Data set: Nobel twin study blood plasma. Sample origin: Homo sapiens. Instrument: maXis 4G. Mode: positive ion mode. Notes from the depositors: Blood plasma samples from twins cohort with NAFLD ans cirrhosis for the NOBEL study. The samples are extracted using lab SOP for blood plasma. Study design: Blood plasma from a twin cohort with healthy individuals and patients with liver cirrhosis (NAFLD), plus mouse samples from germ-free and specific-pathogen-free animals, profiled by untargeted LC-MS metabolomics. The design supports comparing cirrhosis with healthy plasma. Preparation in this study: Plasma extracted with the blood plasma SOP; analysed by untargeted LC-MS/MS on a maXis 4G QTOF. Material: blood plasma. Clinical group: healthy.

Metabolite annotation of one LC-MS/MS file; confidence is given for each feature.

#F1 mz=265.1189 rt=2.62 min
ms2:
  83.0597: 0.03  # C4H7N2+
  84.0437: 0.12  # C4H6NO+
  91.0544: 0.11  # C7H7+ benzyl/tropylium
  129.0663: 0.09  # C5H9N2O2+
  130.0500: 1.00  # C5H8NO3+
  131.0530: 0.07
  136.0756: 0.11  # C8H10NO+
  147.0762: 0.10  # C5H11N2O3+
  247.1068: 0.03
  248.0945: 0.07
  265.1182: 0.09  # C13H17N2O4+ (precursor)
-> [M+H]+ of Phenylacetylglutamine (C13H16N2O4); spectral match. NC(=O)CCC(NC(=O)Cc1ccccc1)C(=O)O

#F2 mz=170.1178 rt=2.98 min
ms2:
  81.0687: 0.09
  97.1001: 0.15
  100.9893: 0.11
  101.0598: 0.06  # C5H9O2+
  107.0252: 0.05
  107.0860: 0.08  # C8H11+
  109.0678: 0.11
  123.0789: 0.12
  124.1110: 0.10
  125.0964: 0.43  # C8H13O+
  127.0228: 0.06
  135.0811: 0.25  # C9H11O+
  142.1224: 0.50  # C8H16NO+
  146.9951: 0.06
  153.0295: 0.08
  153.0903: 0.18  # C9H13O2+
  159.0507: 0.10
  170.1183: 1.00  # C9H16NO2+ (precursor)
-> Composition C9H16NO2+; not identified further.
Ranked candidates for C9H17NO3 [M+H-H2O]+: 0.10 8-amino-7-oxononanoic acid, CC(N)C(=O)CCCCCC(=O)O; 0.09 9-amino-9-oxononanoic acid, NC(=O)CCCCCCCC(=O)O; 0.81 none of these

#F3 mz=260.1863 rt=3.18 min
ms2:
  85.0288: 0.55  # C4H5O2+
  86.0328: 0.03
  119.0881: 0.02
  139.1161: 0.02
  149.0126: 0.02
  158.9095: 0.02
  185.9723: 0.02
  201.1124: 0.13  # C10H17O4+
  202.1143: 0.02
  223.2081: 0.02
  260.1871: 1.00  # C13H26NO4+ (precursor)
-> Composition C13H26NO4+; not identified further.

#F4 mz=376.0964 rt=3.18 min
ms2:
  135.0652: 0.04
  136.0749: 0.08
  139.0717: 0.07
  149.0714: 1.00  # C8H9N2O+
  150.0750: 0.06
  176.1203: 0.04
  179.0282: 0.08  # C8H7N2OS+
  180.0668: 0.05
  181.0744: 0.16  # C9H11NO3+•
  193.0267: 0.04
  197.0092: 0.05
  198.0739: 0.11
  204.8267: 0.04
  210.0199: 0.10
  211.0289: 0.04
  211.0971: 0.04
  228.0358: 0.49  # C12H8N2OS+•
  275.0583: 0.04
-> C17H17N3O5S, [M+H]+: OC(=O)c1cnc(CS(=O)c2nc3cc(OC)ccc3[nH]2)c(C)c1OC or an isomer (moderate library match).

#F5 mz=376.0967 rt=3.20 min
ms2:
  134.0492: 0.07
  138.0917: 0.05
  139.0623: 0.07
  149.0710: 1.00  # C8H9N2O+
  150.0551: 0.09  # C8H8NO2+
  150.0739: 0.12
  151.0578: 0.05
  171.0673: 0.05
  179.0281: 0.15  # C8H7N2OS+
  180.0632: 0.11
  181.0721: 0.18
  196.0637: 0.05
  198.0785: 0.16  # C12H10N2O+•
  209.9944: 0.05
  210.0186: 0.10
  213.1597: 0.06
  228.0326: 0.66  # C9H10NO4S+
  247.0800: 0.06
-> [M+H]+ of C17H17N3O5S; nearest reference Cc1c(CS(=O)c2nc3cc(OC)ccc3[nH]2)ncc(C(=O)O)c1OC, or a close isomer.

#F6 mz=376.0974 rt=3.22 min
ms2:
  122.0593: 0.06
  134.0437: 0.06
  148.0425: 0.05
  149.0710: 1.00  # C8H9N2O+
  150.0536: 0.10
  150.0737: 0.14
  163.0616: 0.06
  177.9990: 0.09
  179.0276: 0.25  # C8H7N2OS+
  180.0660: 0.10  # C9H10NO3+
  181.0740: 0.22  # C9H11NO3+•
  196.0047: 0.05
  198.0753: 0.10  # C9H12NO4+
  210.0248: 0.16
  211.0272: 0.05
  228.0329: 0.60  # C9H10NO4S+
  229.0320: 0.07  # C13H9O2S+
  358.0918: 0.06
-> [M+H]+ of C17H17N3O5S; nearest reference COc1ccc2[nH]c(S(=O)Cc3ncc(C(=O)O)c(OC)c3C)nc2c1, or a close isomer.

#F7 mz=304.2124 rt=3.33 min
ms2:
  85.0280: 0.44  # C4H5O2+
  98.1049: 0.03
  103.0410: 0.04
  117.0555: 0.03  # C5H9O3+
  123.0453: 0.03
  125.0960: 0.06  # C8H13O+
  129.0791: 0.06
  143.1054: 0.03
  144.1032: 0.04
  145.0512: 0.16
  153.0064: 0.03
  153.0595: 0.03
  159.0945: 0.03
  180.1043: 0.04
  184.0166: 0.03
  227.1310: 0.04
  263.0445: 0.04
  304.2126: 1.00  # C15H30NO5+ (precursor)
-> Lipid: CAR 8:0;O (C15H29NO5, [M+H]+). The places of the oxygens and of any double bond are not determined.

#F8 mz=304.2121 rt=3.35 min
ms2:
  81.0687: 0.09
  84.0786: 0.09
  85.0279: 0.47  # C4H5O2+
  97.1037: 0.09
  125.0578: 0.08
  144.1026: 0.12  # C7H14NO2+
  159.0889: 0.08
  166.0828: 0.10
  169.0344: 0.10
  172.0481: 0.09
  181.1048: 0.08
  204.1208: 0.09
  205.0916: 0.10
  216.1252: 0.11
  245.1285: 0.19
  258.0752: 0.10
  261.0600: 0.08
  304.2098: 1.00  # C15H30NO5+ (precursor)
-> Level 3: CAR 8:0;O | C15H29NO5 | [M+H]+.

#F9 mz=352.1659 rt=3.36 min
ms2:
  120.0807: 1.00  # C8H10N+ phenylalanine immonium
  121.0848: 0.07
  146.0583: 0.12
  159.0937: 0.05
  175.0886: 0.06
  188.0707: 0.56  # C11H10NO2+
  189.0758: 0.06
  205.0978: 0.46  # C11H13N2O2+
  206.1015: 0.09
  352.1678: 0.51  # C20H22N3O3+ (precursor)
-> H-phe-trp-oh, C20H21N3O3, [M+H]+, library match (level 2). SMILES NC(Cc1ccccc1)C(=O)NC(Cc1c[nH]c2ccccc12)C(=O)O

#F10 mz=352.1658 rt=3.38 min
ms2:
  103.0538: 0.03  # C8H7+
  118.0653: 0.04
  120.0810: 1.00  # C8H10N+ phenylalanine immonium
  121.0838: 0.04
  130.0647: 0.03  # C9H8N+ indolylmethyl (quinolinium)
  146.0604: 0.10  # C9H8NO+
  159.0904: 0.07
  175.0875: 0.05  # C10H11N2O+
  188.0708: 0.56  # C11H10NO2+
  189.0748: 0.07
  205.0971: 0.62  # C11H13N2O2+
  206.1004: 0.08
  306.1613: 0.03  # C19H20N3O+
  352.1661: 0.72  # C20H22N3O3+ (precursor)
-> C20H21N3O3, seen as [M+H]+. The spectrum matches H-phe-trp-oh, NC(Cc1ccccc1)C(=O)NC(Cc1c[nH]c2ccccc12)C(=O)O (MSI level 2). Stereochemistry is not determined.

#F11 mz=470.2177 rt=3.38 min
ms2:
  86.0968: 0.15  # C5H12N+
  132.1028: 0.06  # C6H14NO2+
  179.0861: 0.05  # C14H11+
  191.0861: 0.14  # C15H11+
  203.0843: 0.03
  205.1006: 0.12  # C16H13+
  206.1066: 0.05
  215.0845: 0.24
  216.0928: 0.40  # C17H12+•
  217.0955: 0.07
  229.0997: 0.04
  231.1174: 0.45  # C18H15+
  232.1196: 0.10
  276.1750: 1.00  # C20H22N+
  277.1791: 0.22
  294.1860: 0.54  # C20H24NO+
  295.1914: 0.17
  470.2184: 0.61  # C26H32NO7+ (precursor)
-> C26H32NO7+; most likely C26H31NO7 as [M+H]+. No structure assigned.
Ranked candidates for C26H31NO7 [M+H]+: 0.18 CN(C)CCC=C1c2ccccc2CC(OC2OC(C(=O)O)C(O)C(O)C2O)c2ccccc21 (in silico); 0.09 C[N+](C)(CCC=C1c2ccccc2CC(O)c2ccccc21)C1OC(C(=O)[O-])C(O)C(O)C1O; 0.73 none of these

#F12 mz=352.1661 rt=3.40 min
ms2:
  120.0811: 1.00  # C8H10N+ phenylalanine immonium
  121.0833: 0.08
  146.0605: 0.14  # C9H8NO+
  159.0917: 0.04  # C10H11N2+ tryptophan immonium
  175.0861: 0.06  # C10H11N2O+
  188.0705: 0.56  # C11H10NO2+
  189.0713: 0.05
  205.0984: 0.71
  206.1010: 0.05
  306.1595: 0.03  # C19H20N3O+
  352.1671: 0.57  # C20H22N3O3+ (precursor)
-> Neutral formula C20H21N3O3 ([M+H]+); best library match H-phe-trp-oh, SMILES C(c1ccccc1)C(N)C(=O)NC(Cc1c[nH]c2ccccc12)C(=O)O. Stereochemistry is not determined.

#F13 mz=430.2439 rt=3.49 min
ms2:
  81.0694: 0.04  # C6H9+
  99.0435: 0.02
  102.0917: 0.02
  115.0387: 0.11  # C5H7O3+
  116.0427: 0.03
  123.1170: 0.09  # C9H15+
  141.0191: 0.02
  159.0639: 0.16
  160.0681: 0.02
  216.1241: 0.58  # C10H18NO4+
  217.1264: 0.06
  242.1374: 0.05
  299.1407: 0.03
  377.1203: 0.02
  430.2437: 1.00  # C21H36NO8+ (precursor)
-> C21H36NO8+; most likely C21H35NO8 as [M+H]+. No structure assigned.
Ranked candidates for C21H35NO8 [M+H]+: 0.53 COC(=O)CCC(=O)OCCN1C(C)(C)CC(OC(=O)CCC(=O)OC)CC1(C)C; 0.47 none of these

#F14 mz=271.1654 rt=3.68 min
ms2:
  83.0607: 0.19  # C4H7N2+
  101.0715: 0.32  # C4H9N2O+
  102.0739: 0.08
  116.9843: 0.08
  125.0992: 0.18
  129.0675: 0.21
  130.0496: 1.00  # C5H8NO3+
  142.1203: 0.07
  144.9673: 0.09
  147.0756: 0.77  # C5H11N2O3+
  179.0591: 0.07
  183.0807: 0.14
  191.1093: 0.12
  208.1013: 0.07
  247.0100: 0.08
  247.0625: 0.08
  254.1420: 0.09
  255.1397: 0.14
-> Composition C13H23N2O4+; not identified further. Likely class: Carboxylic acids and derivatives.

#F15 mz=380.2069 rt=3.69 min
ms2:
  85.0285: 0.10  # C4H5O2+
  117.0702: 0.02  # C9H9+
  129.0995: 0.01
  145.1009: 0.09  # C11H13+
  163.0759: 0.02  # C10H11O2+
  166.0848: 0.02
  173.0975: 0.02
  177.1279: 0.10  # C12H17O+
  182.0860: 0.01
  191.1063: 0.05  # C12H15O2+
  192.1107: 0.02
  269.1136: 0.02
  275.1274: 0.20  # C16H19O4+
  302.1498: 0.05
  303.1653: 0.01
  361.1729: 0.02
  378.1128: 0.03
  380.2076: 1.00  # C20H30NO6+ (precursor)
-> Composition C20H30NO6+; not identified further.

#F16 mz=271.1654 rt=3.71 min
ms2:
  82.0731: 0.08
  84.0430: 0.25
  85.0290: 0.20  # C4H5O2+
  97.1032: 0.10
  101.0705: 0.19  # C4H9N2O+
  125.0971: 0.17  # C8H13O+
  129.0647: 0.21
  130.0502: 1.00  # C5H8NO3+
  131.0570: 0.08
  142.1239: 0.19
  144.0383: 0.09
  147.0757: 0.60  # C5H11N2O3+
  172.0063: 0.09
  191.0248: 0.08
  209.1376: 0.12
  215.1299: 0.09
  254.1361: 0.15
  271.1674: 0.29  # C13H23N2O4+ (precursor)
-> Composition C13H23N2O4+; not identified further.

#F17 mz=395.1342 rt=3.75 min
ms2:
  117.0694: 0.07  # C9H9+
  141.0189: 0.13  # C6H5O4+
  145.1001: 0.10
  159.0321: 0.04
  173.0666: 0.03
  173.0967: 0.17  # C12H13O+
  180.1474: 0.04
  191.1073: 1.00  # C12H15O2+
  219.1012: 0.12  # C13H15O3+
  220.1135: 0.04
  291.0959: 0.04
  294.1017: 0.04
  313.1111: 0.03
  315.1608: 0.04
  320.1050: 0.04
  331.0947: 0.03
  377.1244: 0.05  # C19H21O8+
  379.1254: 0.05
-> Composition C19H23O9+; not identified further.
Ranked candidates for C19H24O10 [M+H-H2O]+: 0.10 CC(Cc1ccc(C(C)C(=O)OC2OC(C(=O)O)C(O)C(O)C2O)cc1)C(=O)O; 0.90 none of these

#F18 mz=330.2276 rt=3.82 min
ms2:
  81.0687: 0.01
  85.0282: 0.22  # C4H5O2+
  107.0854: 0.02  # C8H11+
  123.0799: 0.02  # C8H11O+
  141.1280: 0.06  # C9H17O+
  144.1028: 0.02  # C7H14NO2+
  156.0724: 0.01
  157.0491: 0.03  # C7H9O4+
  158.0543: 0.02
  183.0610: 0.01
  204.7582: 0.01
  253.1436: 0.11  # C14H21O4+
  261.8345: 0.02
  269.1248: 0.01
  271.1529: 0.01
  272.1585: 0.03
  328.1237: 0.02
  330.2289: 1.00  # C17H32NO5+ (precursor)
-> acylcarnitine; CAR 10:1;O; C17H31NO5; [M+H]+. Only the carbons, unsaturation and extra oxygens of the chain are known.

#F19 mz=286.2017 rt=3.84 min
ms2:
  83.0848: 0.01
  85.0287: 0.43  # C4H5O2+
  97.1014: 0.02  # C7H13+
  125.0969: 0.02  # C8H13O+
  144.1028: 0.03  # C7H14NO2+
  227.1278: 0.11  # C12H19O4+
  228.1354: 0.01
  286.2016: 1.00  # C15H28NO4+ (precursor)
-> Composition C15H28NO4+; not identified further.

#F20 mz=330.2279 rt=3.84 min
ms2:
  81.0715: 0.10
  85.0288: 0.33  # C4H5O2+
  86.0311: 0.04
  99.0415: 0.04
  113.0845: 0.04
  123.1146: 0.04
  130.0755: 0.04
  144.1031: 0.07
  149.0624: 0.06
  157.0493: 0.13  # C7H9O4+
  173.9575: 0.03
  175.1136: 0.07
  225.1037: 0.05
  253.1474: 0.14
  284.1862: 0.04  # C15H26NO4+
  314.0977: 0.04
  328.2103: 0.04
  330.2289: 1.00  # C17H32NO5+ (precursor)
-> Fragments are those of a acylcarnitine. Mass fits CAR 10:1;O, C17H31NO5, as [M+H]+. The places of the oxygens and of any double bond are not determined.

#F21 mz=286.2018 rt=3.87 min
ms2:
  85.0284: 0.40  # C4H5O2+
  86.0326: 0.01
  97.1015: 0.02  # C7H13+
  125.0967: 0.01
  144.1020: 0.02  # C7H14NO2+
  227.1286: 0.14  # C12H19O4+
  228.1313: 0.02
  286.2022: 1.00  # C15H28NO4+ (precursor)
-> Composition C15H28NO4+; not identified further. Likely class: Fatty Acyls.

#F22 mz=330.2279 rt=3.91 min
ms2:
  81.0694: 0.07  # C6H9+
  85.0284: 0.43  # C4H5O2+
  93.0705: 0.03  # C7H9+
  120.0812: 0.12  # C8H10N+
  123.1154: 0.08
  136.0767: 0.07  # C8H10NO+
  141.1275: 0.05  # C9H17O+
  149.0720: 0.23
  150.0713: 0.03
  150.0921: 0.18  # C9H12NO+
  151.0995: 0.11  # C9H13NO+•
  157.0490: 0.08  # C7H9O4+
  168.1018: 0.06  # C9H14NO2+
  182.0625: 0.48
  183.0647: 0.03
  253.1449: 0.11
  297.1482: 0.07
  330.2292: 1.00  # C17H32NO5+ (precursor)
-> [M+H]+ of CAR 10:1;O, C17H31NO5 (rule-based lipid annotation). Only the carbons, unsaturation and extra oxygens of the chain are known.

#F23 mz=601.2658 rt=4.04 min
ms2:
  191.1213: 0.03
  224.1075: 0.04  # C15H14NO+
  225.1027: 0.09  # C14H13N2O+
  227.1189: 0.08  # C14H15N2O+
  241.0968: 0.04  # C14H13N2O2+
  241.1345: 0.04  # C15H17N2O+
  255.1130: 0.46  # C15H15N2O2+
  256.1154: 0.11
  283.1087: 0.04  # C16H15N2O3+
  285.1250: 0.19
  286.1263: 0.05
  299.1392: 0.11  # C17H19N2O3+
  300.1454: 0.07  # C14H22NO6+
  301.1183: 0.33  # C16H17N2O4+
  301.1523: 0.20  # C14H23NO6+•
  302.1216: 0.06
  411.1559: 0.09  # C22H23N2O6+
  601.2656: 1.00  # C33H37N4O7+ (precursor)
-> C33H37N4O7+; most likely C33H36N4O7 as [M+H]+. No structure assigned. Likely class: Tetrapyrroles and derivatives.

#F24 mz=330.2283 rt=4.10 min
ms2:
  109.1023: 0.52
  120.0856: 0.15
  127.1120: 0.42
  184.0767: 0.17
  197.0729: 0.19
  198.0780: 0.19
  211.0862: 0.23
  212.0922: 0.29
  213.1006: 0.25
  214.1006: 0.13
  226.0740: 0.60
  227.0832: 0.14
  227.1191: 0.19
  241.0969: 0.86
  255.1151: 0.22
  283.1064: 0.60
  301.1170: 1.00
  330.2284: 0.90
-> No confident match or formula.

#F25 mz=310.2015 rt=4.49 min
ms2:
  79.0535: 0.02
  85.0285: 0.45  # C4H5O2+
  86.0318: 0.03
  93.0701: 0.02  # C7H9+
  121.1017: 0.07  # C9H13+
  131.0848: 0.02
  144.1022: 0.02  # C7H14NO2+
  149.0963: 0.03  # C10H13O+
  251.1291: 0.10  # C14H19O4+
  252.1308: 0.02
  310.2017: 1.00  # C17H28NO4+ (precursor)
-> CAR 10:3, C17H27NO4, [M+H]+; acylcarnitine by its class-specific fragments.

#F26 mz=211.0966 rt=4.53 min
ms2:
  84.9608: 0.05
  113.9648: 0.04
  119.0854: 0.10  # C9H11+
  135.0795: 0.05
  146.1146: 0.06
  147.1089: 0.04
  150.0739: 0.04
  151.0762: 1.00  # C9H11O2+
  151.1488: 0.04
  152.0762: 0.09
  165.0916: 0.64  # C10H13O2+
  166.0985: 0.15  # C10H14O2+•
  183.0522: 0.05
  184.0802: 0.04
  193.0864: 1.00  # C11H13O3+
  194.0913: 0.13
  195.0933: 0.04
  211.0961: 0.22  # C11H15O4+ (precursor)
-> C11H15O4+; most likely C11H14O4 as [M+H]+. No structure assigned.
Ranked candidates for C11H14O4 [M+H]+: 0.28 3-(3,5-dimethoxyphenyl)propanoic acid, COc1cc(CCC(=O)O)cc(OC)c1; 0.72 none of these

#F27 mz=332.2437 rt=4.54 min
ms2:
  85.0291: 0.35  # C4H5O2+
  135.1154: 0.03
  136.0814: 0.02
  144.1026: 0.03  # C7H14NO2+
  146.0541: 0.02
  202.1105: 0.02
  212.0849: 0.02
  217.0161: 0.02
  221.1164: 0.03
  251.0238: 0.02
  255.1571: 0.04
  269.1917: 0.02
  271.1064: 0.02
  272.1148: 0.02
  273.1677: 0.02
  287.1380: 0.02
  287.2404: 0.02
  332.2429: 1.00  # C17H34NO5+ (precursor)
-> CAR 10:0;O, C17H33NO5, [M+H]+; acylcarnitine by its class-specific fragments. Only the carbons, unsaturation and extra oxygens of the chain are known.

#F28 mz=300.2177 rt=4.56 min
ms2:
  79.0559: 0.02
  85.0283: 0.44  # C4H5O2+
  86.0317: 0.02
  139.1113: 0.04  # C9H15O+
  157.0494: 0.08  # C7H9O4+
  157.1199: 0.02
  166.0658: 0.02
  203.0673: 0.02
  225.0765: 0.02
  240.1254: 0.04
  241.0941: 0.03
  241.1455: 0.24
  242.0550: 0.02
  242.0970: 0.04
  242.1461: 0.06
  260.7990: 0.03
  283.1080: 0.04
  300.2183: 1.00  # C16H30NO4+ (precursor)
-> Composition C16H30NO4+; not identified further.

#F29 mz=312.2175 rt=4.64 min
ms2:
  85.0289: 0.75  # C4H5O2+
  109.1001: 0.17
  131.0561: 0.11
  139.0742: 0.12
  144.1005: 0.07
  166.9991: 0.09
  169.1250: 0.07
  174.0906: 0.07
  181.1173: 0.07
  219.2133: 0.09
  239.0525: 0.07
  253.1442: 0.32  # C14H21O4+
  261.1542: 0.08
  269.1059: 0.11
  277.1423: 0.08
  296.2234: 0.07
  310.2162: 0.09
  312.2172: 1.00  # C17H30NO4+ (precursor)
-> Composition C17H30NO4+; not identified further.
